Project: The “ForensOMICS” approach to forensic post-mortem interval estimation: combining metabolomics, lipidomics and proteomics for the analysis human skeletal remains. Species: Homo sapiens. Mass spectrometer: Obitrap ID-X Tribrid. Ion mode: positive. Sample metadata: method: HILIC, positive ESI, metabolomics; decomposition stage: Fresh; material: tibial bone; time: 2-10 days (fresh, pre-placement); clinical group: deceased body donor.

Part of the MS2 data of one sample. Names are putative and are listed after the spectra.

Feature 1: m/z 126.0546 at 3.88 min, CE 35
> 30 %: 126.054 [C6H8NO2+ (precursor)] | ≤ 10 %: 53.038 [C4H5+ (C2H3NO2 lost)] 81.033 [C5H5O+ (CH3NO lost)] 71.012 [C3H3O2+ (C3H5N lost)] 56.049 [C3H6N+ (C3H2O2 lost)] 70.065 [C4H8N+ (C2O2 lost)] 54.034 [C3H4N+ (C3H4O2 lost)] 108.044 [C6H6NO+ (H2O lost)] 80.049 [C5H6N+ (CH2O2 lost)] 55.054 [C4H7+ (C2HNO2 lost)] 109.028 [C6H5O2+ (NH3 lost)] 98.059 [C5H8NO+ (CO lost)] 55.018 [C3H3O+ (C3H5NO lost)] 58.065 57.033 [C3H5O+ (C3H3NO lost)] 68.997 [C3HO2+ (C3H7N lost)] 61.893
Feature 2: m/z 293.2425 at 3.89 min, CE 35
> 30 %: 160.133 [C8H18NO2+ (C6H15NO2 lost)] | 10–30 %: 142.122 [C8H16NO+ (C6H17NO3 lost)] | ≤ 10 %: 293.243 [C14H33N2O4+ (precursor)] 84.080 [C5H10N+] 102.091 [C5H12NO+ (C9H21NO3 lost)] 59.049 [C3H7O+] 98.096
Feature 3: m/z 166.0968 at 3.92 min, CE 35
> 30 %: 70.065 [C4H8N+ (C4H4N2O lost)] 124.086 [C6H10N3+ (C2H2O lost)] 120.080 166.097 [C8H12N3O+ (precursor)] | 10–30 %: 105.880 61.943 88.909

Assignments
1 (126.0546): The ion is C6H8NO2+. (p = 1.00)
2 (293.2425): Level 2: Edetol | C14H32N2O4 | [M+H]+ | CC(O)CN(CCN(CC(C)O)CC(C)O)CC(C)O
3 (166.0968): The ion is C8H12N3O+. (p = 0.97)
